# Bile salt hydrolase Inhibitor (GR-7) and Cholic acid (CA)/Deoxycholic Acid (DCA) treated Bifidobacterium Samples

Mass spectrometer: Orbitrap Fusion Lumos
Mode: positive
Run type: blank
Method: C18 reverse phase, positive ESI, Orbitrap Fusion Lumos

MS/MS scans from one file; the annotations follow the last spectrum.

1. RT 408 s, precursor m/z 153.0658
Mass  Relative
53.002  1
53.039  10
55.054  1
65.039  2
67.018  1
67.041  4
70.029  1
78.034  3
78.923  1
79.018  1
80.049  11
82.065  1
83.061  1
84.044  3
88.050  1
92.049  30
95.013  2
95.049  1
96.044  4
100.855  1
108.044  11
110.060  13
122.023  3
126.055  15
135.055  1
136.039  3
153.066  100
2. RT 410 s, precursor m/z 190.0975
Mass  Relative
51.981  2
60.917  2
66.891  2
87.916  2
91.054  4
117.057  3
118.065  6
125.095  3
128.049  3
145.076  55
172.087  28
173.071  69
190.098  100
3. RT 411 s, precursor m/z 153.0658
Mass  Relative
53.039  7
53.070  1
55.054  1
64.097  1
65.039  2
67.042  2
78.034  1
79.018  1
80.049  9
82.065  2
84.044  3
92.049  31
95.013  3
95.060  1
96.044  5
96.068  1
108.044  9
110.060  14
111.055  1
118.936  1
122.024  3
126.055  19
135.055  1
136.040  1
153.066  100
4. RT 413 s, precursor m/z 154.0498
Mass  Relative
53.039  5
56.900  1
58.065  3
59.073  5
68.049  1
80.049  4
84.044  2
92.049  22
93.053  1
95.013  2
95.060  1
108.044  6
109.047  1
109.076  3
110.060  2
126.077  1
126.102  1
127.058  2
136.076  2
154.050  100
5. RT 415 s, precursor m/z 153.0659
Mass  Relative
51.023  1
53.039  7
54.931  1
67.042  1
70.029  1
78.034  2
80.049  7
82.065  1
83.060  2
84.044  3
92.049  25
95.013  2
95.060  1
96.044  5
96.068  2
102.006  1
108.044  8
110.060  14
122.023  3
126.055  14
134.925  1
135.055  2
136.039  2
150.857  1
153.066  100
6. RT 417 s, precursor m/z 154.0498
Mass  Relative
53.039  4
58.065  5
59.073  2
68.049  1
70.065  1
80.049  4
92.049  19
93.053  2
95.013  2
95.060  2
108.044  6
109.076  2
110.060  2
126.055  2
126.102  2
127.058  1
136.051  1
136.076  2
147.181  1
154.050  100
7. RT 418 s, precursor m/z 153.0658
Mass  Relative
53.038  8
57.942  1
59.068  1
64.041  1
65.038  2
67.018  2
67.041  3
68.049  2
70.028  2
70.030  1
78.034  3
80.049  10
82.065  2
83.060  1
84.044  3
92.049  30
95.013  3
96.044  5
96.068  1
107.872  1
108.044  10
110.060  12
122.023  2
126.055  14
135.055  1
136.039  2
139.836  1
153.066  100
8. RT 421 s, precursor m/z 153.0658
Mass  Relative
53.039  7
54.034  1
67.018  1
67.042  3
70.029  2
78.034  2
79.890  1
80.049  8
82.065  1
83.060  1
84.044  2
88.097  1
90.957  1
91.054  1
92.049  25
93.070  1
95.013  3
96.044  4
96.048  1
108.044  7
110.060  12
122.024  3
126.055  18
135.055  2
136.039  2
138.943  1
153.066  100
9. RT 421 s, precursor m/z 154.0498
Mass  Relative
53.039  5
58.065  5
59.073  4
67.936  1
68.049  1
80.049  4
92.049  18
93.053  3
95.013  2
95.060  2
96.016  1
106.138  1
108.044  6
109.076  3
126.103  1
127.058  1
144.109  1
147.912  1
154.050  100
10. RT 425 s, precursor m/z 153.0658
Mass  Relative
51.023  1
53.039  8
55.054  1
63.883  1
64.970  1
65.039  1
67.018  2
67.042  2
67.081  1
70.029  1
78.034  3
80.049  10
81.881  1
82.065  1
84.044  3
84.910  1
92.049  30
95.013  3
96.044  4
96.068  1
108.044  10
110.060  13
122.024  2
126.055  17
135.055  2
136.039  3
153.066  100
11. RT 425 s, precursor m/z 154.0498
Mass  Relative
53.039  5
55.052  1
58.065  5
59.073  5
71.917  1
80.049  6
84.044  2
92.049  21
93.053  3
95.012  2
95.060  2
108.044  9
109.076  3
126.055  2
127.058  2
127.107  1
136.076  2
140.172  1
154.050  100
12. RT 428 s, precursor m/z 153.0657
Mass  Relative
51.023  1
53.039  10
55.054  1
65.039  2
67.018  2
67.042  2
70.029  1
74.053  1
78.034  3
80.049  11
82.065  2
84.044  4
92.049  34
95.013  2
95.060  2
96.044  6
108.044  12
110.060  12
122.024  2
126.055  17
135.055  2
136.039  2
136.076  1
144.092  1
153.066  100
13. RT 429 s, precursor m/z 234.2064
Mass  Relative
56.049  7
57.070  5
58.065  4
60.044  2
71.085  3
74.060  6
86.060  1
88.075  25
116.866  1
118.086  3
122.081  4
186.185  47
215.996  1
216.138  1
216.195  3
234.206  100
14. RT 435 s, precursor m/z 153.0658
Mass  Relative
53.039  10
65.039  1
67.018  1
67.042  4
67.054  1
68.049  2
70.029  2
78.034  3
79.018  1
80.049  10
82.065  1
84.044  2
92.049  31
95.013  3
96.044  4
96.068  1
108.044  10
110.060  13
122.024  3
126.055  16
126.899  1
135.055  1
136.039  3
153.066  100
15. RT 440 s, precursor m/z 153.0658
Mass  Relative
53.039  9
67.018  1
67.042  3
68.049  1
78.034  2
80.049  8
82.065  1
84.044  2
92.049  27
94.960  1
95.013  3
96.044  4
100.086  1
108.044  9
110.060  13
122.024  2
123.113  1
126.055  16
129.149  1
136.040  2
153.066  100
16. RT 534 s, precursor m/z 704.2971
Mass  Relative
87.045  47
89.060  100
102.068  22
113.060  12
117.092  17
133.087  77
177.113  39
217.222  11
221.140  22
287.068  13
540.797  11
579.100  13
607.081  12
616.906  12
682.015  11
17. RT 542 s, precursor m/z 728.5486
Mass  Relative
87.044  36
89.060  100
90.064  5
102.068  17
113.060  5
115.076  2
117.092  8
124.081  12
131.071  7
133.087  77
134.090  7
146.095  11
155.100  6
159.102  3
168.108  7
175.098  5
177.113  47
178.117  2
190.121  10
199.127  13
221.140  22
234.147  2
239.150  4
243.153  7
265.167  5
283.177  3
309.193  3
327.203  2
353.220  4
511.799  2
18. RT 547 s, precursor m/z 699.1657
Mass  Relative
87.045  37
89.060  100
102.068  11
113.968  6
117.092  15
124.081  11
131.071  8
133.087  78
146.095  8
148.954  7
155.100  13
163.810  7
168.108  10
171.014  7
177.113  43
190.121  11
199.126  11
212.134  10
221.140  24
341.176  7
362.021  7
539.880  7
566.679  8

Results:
1 (153.0658): Level 3: C7H8N2O2 | [M+H]+ | N1-Methyl-2-pyridone-5-carboxamide or isomer | Cn1cc(C(=N)O)ccc1=O Alternative with the same formula: Cn1ccc(=O)c(C(=N)O)c1. Compound class: Organoheterocyclic compounds / Pyridines and derivatives.
Peak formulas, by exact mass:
  m/z 53.039 C4H5+
  m/z 55.054 C4H7+ loss of C3H2N2O2
  m/z 65.039 C5H5+ loss of C2H4N2O2
  m/z 70.029 C3H4NO+ loss of C4H5NO
  m/z 78.034 C5H4N+ loss of C2H5NO2
  m/z 80.049 C5H6N+ loss of C2H3NO2
  m/z 82.065 C5H8N+ loss of C2HNO2
  m/z 84.044 C4H6NO+ loss of C3H3NO
  m/z 92.049 C6H6N+ loss of CH3NO2
  m/z 108.044 C6H6NO+ loss of CH3NO
  m/z 110.060 C6H8NO+ loss of HNCO
  m/z 122.023 C6H4NO2+ loss of CH5N
  m/z 135.055 C7H7N2O+ loss of H2O
  m/z 136.039 C7H6NO2+ loss of NH3
  m/z 153.066 precursor
2 (190.0975): C10H12N3O+; most likely C10H11N3O as [M+H]+. No structure assigned.
Peak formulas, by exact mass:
  m/z 91.054 C7H7+ loss of C3H5N3O
  m/z 118.065 C8H8N+ loss of C2H4N2O
  m/z 128.049 C9H6N+ loss of CH6N2O
  m/z 145.076 C9H9N2+ loss of CH3NO
  m/z 172.087 C10H10N3+ loss of H2O
  m/z 173.071 C10H9N2O+ loss of NH3
  m/z 190.098 precursor
3 (153.0658): N1-Methyl-2-pyridone-5-carboxamide, Cn1cc(C(N)=O)ccc1=O or a close isomer (C7H8N2O2, [M+H]+). Likely class: Pyridines and derivatives.
Peak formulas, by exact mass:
  m/z 53.039 C4H5+
  m/z 55.054 C4H7+ loss of C3H2N2O2
  m/z 65.039 C5H5+ loss of C2H4N2O2
  m/z 78.034 C5H4N+ loss of C2H5NO2
  m/z 80.049 C5H6N+ loss of C2H3NO2
  m/z 82.065 C5H8N+ loss of C2HNO2
  m/z 84.044 C4H6NO+ loss of C3H3NO
  m/z 92.049 C6H6N+ loss of CH3NO2
  m/z 95.013 C5H3O2+ loss of C2H6N2
  m/z 96.044 C5H6NO+ loss of C2H3NO
  m/z 108.044 C6H6NO+ loss of CH3NO
  m/z 110.060 C6H8NO+ loss of HNCO
  m/z 122.024 C6H4NO2+ loss of CH5N
  m/z 126.055 C6H8NO2+ loss of HCN
  m/z 135.055 C7H7N2O+ loss of H2O
  m/z 136.040 C7H6NO2+ loss of NH3
  m/z 153.066 precursor
Structure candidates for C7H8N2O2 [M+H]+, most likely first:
  N1-Methyl-2-pyridone-5-carboxamide, Cn1cc(C(N)=O)ccc1=O (0.48)
  not listed (0.52)
4 (154.0498): C7H8NO3+; most likely C7H7NO3 as [M+H]+. No structure assigned.
Peak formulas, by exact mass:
  m/z 53.039 C4H5+
  m/z 68.049 C4H6N+ loss of C3H2O3
  m/z 80.049 C5H6N+ loss of C2H2O3
  m/z 84.044 C4H6NO+ loss of C3H2O2
  m/z 92.049 C6H6N+ loss of CH2O3
  m/z 95.013 C5H3O2+ loss of C2H5NO
  m/z 108.044 C6H6NO+ loss of CH2O2
  m/z 110.060 C6H8NO+ loss of CO2
  m/z 154.050 precursor
5 (153.0659): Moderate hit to N1-Methyl-2-pyridone-5-carboxamide, Cn1cc(C(=N)O)ccc1=O; C7H8N2O2 as [M+H]+. The formula is firmer than the structure. (Organoheterocyclic compounds > Pyridines and derivatives).
Peak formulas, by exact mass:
  m/z 51.023 C4H3+
  m/z 53.039 C4H5+
  m/z 70.029 C3H4NO+ loss of C4H5NO
  m/z 78.034 C5H4N+ loss of C2H5NO2
  m/z 80.049 C5H6N+ loss of C2H3NO2
  m/z 82.065 C5H8N+ loss of C2HNO2
  m/z 84.044 C4H6NO+ loss of C3H3NO
  m/z 92.049 C6H6N+ loss of CH3NO2
  m/z 108.044 C6H6NO+ loss of CH3NO
  m/z 110.060 C6H8NO+ loss of HNCO
  m/z 122.023 C6H4NO2+ loss of CH5N
  m/z 135.055 C7H7N2O+ loss of H2O
  m/z 136.039 C7H6NO2+ loss of NH3
  m/z 153.066 precursor
6 (154.0498): C7H8NO3+; most likely C7H7NO3 as [M+H]+. No structure assigned.
Peak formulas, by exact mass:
  m/z 53.039 C4H5+
  m/z 68.049 C4H6N+ loss of C3H2O3
  m/z 70.065 C4H8N+ loss of C3O3
  m/z 80.049 C5H6N+ loss of C2H2O3
  m/z 92.049 C6H6N+ loss of CH2O3
  m/z 95.013 C5H3O2+ loss of C2H5NO
  m/z 108.044 C6H6NO+ loss of CH2O2
  m/z 110.060 C6H8NO+ loss of CO2
  m/z 126.055 C6H8NO2+ loss of CO
  m/z 154.050 precursor
7 (153.0658): N1-Methyl-2-pyridone-5-carboxamide, Cn1cc(C(N)=O)ccc1=O or a close isomer (C7H8N2O2, [M+H]+). Likely class: Pyridines and derivatives.
Peak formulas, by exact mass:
  m/z 53.038 C4H5+
  m/z 65.038 C5H5+ loss of C2H4N2O2
  m/z 67.018 C4H3O+ loss of C3H6N2O
  m/z 68.049 C4H6N+ loss of C3H3NO2
  m/z 70.028 C3H4NO+ loss of C4H5NO
  m/z 78.034 C5H4N+ loss of C2H5NO2
  m/z 80.049 C5H6N+ loss of C2H3NO2
  m/z 82.065 C5H8N+ loss of C2HNO2
  m/z 84.044 C4H6NO+ loss of C3H3NO
  m/z 92.049 C6H6N+ loss of CH3NO2
  m/z 95.013 C5H3O2+ loss of C2H6N2
  m/z 96.044 C5H6NO+ loss of C2H3NO
  m/z 108.044 C6H6NO+ loss of CH3NO
  m/z 110.060 C6H8NO+ loss of HNCO
  m/z 122.023 C6H4NO2+ loss of CH5N
  m/z 126.055 C6H8NO2+ loss of HCN
  m/z 135.055 C7H7N2O+ loss of H2O
  m/z 136.039 C7H6NO2+ loss of NH3
  m/z 153.066 precursor
Structure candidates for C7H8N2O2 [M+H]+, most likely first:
  N1-Methyl-2-pyridone-5-carboxamide, Cn1cc(C(N)=O)ccc1=O (0.48)
  not listed (0.52)
8 (153.0658): N1-Methyl-2-pyridone-5-carboxamide, Cn1cc(C(N)=O)ccc1=O or a close isomer (C7H8N2O2, [M+H]+). Likely class: Pyridines and derivatives.
Peak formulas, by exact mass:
  m/z 53.039 C4H5+
  m/z 70.029 C3H4NO+ loss of C4H5NO
  m/z 78.034 C5H4N+ loss of C2H5NO2
  m/z 80.049 C5H6N+ loss of C2H3NO2
  m/z 82.065 C5H8N+ loss of C2HNO2
  m/z 83.060 C4H7N2+ loss of C3H2O2
  m/z 84.044 C4H6NO+ loss of C3H3NO
  m/z 92.049 C6H6N+ loss of CH3NO2
  m/z 95.013 C5H3O2+ loss of C2H6N2
  m/z 96.044 C5H6NO+ loss of C2H3NO
  m/z 108.044 C6H6NO+ loss of CH3NO
  m/z 110.060 C6H8NO+ loss of HNCO
  m/z 122.024 C6H4NO2+ loss of CH5N
  m/z 126.055 C6H8NO2+ loss of HCN
  m/z 135.055 C7H7N2O+ loss of H2O
  m/z 136.039 C7H6NO2+ loss of NH3
  m/z 153.066 precursor
Structure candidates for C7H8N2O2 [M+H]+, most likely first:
  N1-Methyl-2-pyridone-5-carboxamide, Cn1cc(C(N)=O)ccc1=O (0.48)
  not listed (0.52)
9 (154.0498): C7H8NO3+; most likely C7H7NO3 as [M+H]+. No structure assigned.
Peak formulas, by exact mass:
  m/z 53.039 C4H5+
  m/z 68.049 C4H6N+ loss of C3H2O3
  m/z 80.049 C5H6N+ loss of C2H2O3
  m/z 92.049 C6H6N+ loss of CH2O3
  m/z 95.013 C5H3O2+ loss of C2H5NO
  m/z 108.044 C6H6NO+ loss of CH2O2
  m/z 154.050 precursor
10 (153.0658): Tentative: N1-Methyl-2-pyridone-5-carboxamide (C7H8N2O2, [M+H]+), Cn1cc(C(=N)O)ccc1=O, or a close isomer. Ambiguous: Cn1ccc(=O)c(C(=N)O)c1 fits too. (Organoheterocyclic compounds > Pyridines and derivatives).
Peak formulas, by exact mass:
  m/z 51.023 C4H3+
  m/z 53.039 C4H5+
  m/z 55.054 C4H7+ loss of C3H2N2O2
  m/z 65.039 C5H5+ loss of C2H4N2O2
  m/z 70.029 C3H4NO+ loss of C4H5NO
  m/z 78.034 C5H4N+ loss of C2H5NO2
  m/z 80.049 C5H6N+ loss of C2H3NO2
  m/z 82.065 C5H8N+ loss of C2HNO2
  m/z 84.044 C4H6NO+ loss of C3H3NO
  m/z 92.049 C6H6N+ loss of CH3NO2
  m/z 108.044 C6H6NO+ loss of CH3NO
  m/z 110.060 C6H8NO+ loss of HNCO
  m/z 122.024 C6H4NO2+ loss of CH5N
  m/z 135.055 C7H7N2O+ loss of H2O
  m/z 136.039 C7H6NO2+ loss of NH3
  m/z 153.066 precursor
11 (154.0498): C7H8NO3+; most likely C7H7NO3 as [M+H]+. No structure assigned.
Peak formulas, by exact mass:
  m/z 53.039 C4H5+
  m/z 80.049 C5H6N+ loss of C2H2O3
  m/z 84.044 C4H6NO+ loss of C3H2O2
  m/z 92.049 C6H6N+ loss of CH2O3
  m/z 95.012 C5H3O2+ loss of C2H5NO
  m/z 108.044 C6H6NO+ loss of CH2O2
  m/z 126.055 C6H8NO2+ loss of CO
  m/z 154.050 precursor
12 (153.0657): N1-Methyl-2-pyridone-5-carboxamide, Cn1cc(C(N)=O)ccc1=O or a close isomer (C7H8N2O2, [M+H]+). Likely class: Pyridines and derivatives.
Peak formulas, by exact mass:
  m/z 53.039 C4H5+
  m/z 65.039 C5H5+ loss of C2H4N2O2
  m/z 67.018 C4H3O+ loss of C3H6N2O
  m/z 78.034 C5H4N+ loss of C2H5NO2
  m/z 80.049 C5H6N+ loss of C2H3NO2
  m/z 82.065 C5H8N+ loss of C2HNO2
  m/z 84.044 C4H6NO+ loss of C3H3NO
  m/z 92.049 C6H6N+ loss of CH3NO2
  m/z 95.013 C5H3O2+ loss of C2H6N2
  m/z 95.060 C5H7N2+ loss of C2H2O2
  m/z 96.044 C5H6NO+ loss of C2H3NO
  m/z 108.044 C6H6NO+ loss of CH3NO
  m/z 110.060 C6H8NO+ loss of HNCO
  m/z 122.024 C6H4NO2+ loss of CH5N
  m/z 126.055 C6H8NO2+ loss of HCN
  m/z 135.055 C7H7N2O+ loss of H2O
  m/z 136.039 C7H6NO2+ loss of NH3
  m/z 153.066 precursor
Structure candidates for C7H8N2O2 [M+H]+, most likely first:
  N1-Methyl-2-pyridone-5-carboxamide, Cn1cc(C(N)=O)ccc1=O (0.48)
  not listed (0.52)
13 (234.2064): Composition C12H28NO3+; not identified further. Likely class: Organonitrogen compounds.
Peak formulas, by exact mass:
  m/z 56.049 C3H6N+
  m/z 57.070 C4H9+
  m/z 58.065 C3H8N+
  m/z 71.085 C5H11+
  m/z 74.060 C3H8NO+
  m/z 88.075 C4H10NO+
  m/z 118.086 C5H12NO2+
  m/z 122.081 C4H12NO3+
  m/z 186.185 C11H24NO+ loss of CH4O2
  m/z 216.195 C12H26NO2+ loss of H2O
  m/z 234.206 precursor
14 (153.0658): N1-Methyl-2-pyridone-5-carboxamide, Cn1cc(C(N)=O)ccc1=O or a close isomer (C7H8N2O2, [M+H]+). Likely class: Pyridines and derivatives.
Peak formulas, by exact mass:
  m/z 53.039 C4H5+
  m/z 65.039 C5H5+ loss of C2H4N2O2
  m/z 67.018 C4H3O+ loss of C3H6N2O
  m/z 68.049 C4H6N+ loss of C3H3NO2
  m/z 70.029 C3H4NO+ loss of C4H5NO
  m/z 78.034 C5H4N+ loss of C2H5NO2
  m/z 79.018 C5H3O+ loss of C2H6N2O
  m/z 80.049 C5H6N+ loss of C2H3NO2
  m/z 82.065 C5H8N+ loss of C2HNO2
  m/z 84.044 C4H6NO+ loss of C3H3NO
  m/z 92.049 C6H6N+ loss of CH3NO2
  m/z 95.013 C5H3O2+ loss of C2H6N2
  m/z 96.044 C5H6NO+ loss of C2H3NO
  m/z 108.044 C6H6NO+ loss of CH3NO
  m/z 110.060 C6H8NO+ loss of HNCO
  m/z 122.024 C6H4NO2+ loss of CH5N
  m/z 126.055 C6H8NO2+ loss of HCN
  m/z 135.055 C7H7N2O+ loss of H2O
  m/z 136.039 C7H6NO2+ loss of NH3
  m/z 153.066 precursor
Structure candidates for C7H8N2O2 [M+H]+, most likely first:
  N1-Methyl-2-pyridone-5-carboxamide, Cn1cc(C(N)=O)ccc1=O (0.48)
  not listed (0.52)
15 (153.0658): N1-Methyl-2-pyridone-5-carboxamide, Cn1cc(C(N)=O)ccc1=O or a close isomer (C7H8N2O2, [M+H]+). Likely class: Pyridines and derivatives.
Peak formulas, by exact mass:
  m/z 53.039 C4H5+
  m/z 67.018 C4H3O+ loss of C3H6N2O
  m/z 68.049 C4H6N+ loss of C3H3NO2
  m/z 78.034 C5H4N+ loss of C2H5NO2
  m/z 80.049 C5H6N+ loss of C2H3NO2
  m/z 82.065 C5H8N+ loss of C2HNO2
  m/z 84.044 C4H6NO+ loss of C3H3NO
  m/z 92.049 C6H6N+ loss of CH3NO2
  m/z 95.013 C5H3O2+ loss of C2H6N2
  m/z 96.044 C5H6NO+ loss of C2H3NO
  m/z 108.044 C6H6NO+ loss of CH3NO
  m/z 110.060 C6H8NO+ loss of HNCO
  m/z 122.024 C6H4NO2+ loss of CH5N
  m/z 126.055 C6H8NO2+ loss of HCN
  m/z 136.040 C7H6NO2+ loss of NH3
  m/z 153.066 precursor
Structure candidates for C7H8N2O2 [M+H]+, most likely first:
  N1-Methyl-2-pyridone-5-carboxamide, Cn1cc(C(N)=O)ccc1=O (0.48)
  not listed (0.52)
16 (704.2971): No confident match or formula.
17 (728.5486): Not annotated.
18 (699.1657): Unassigned.
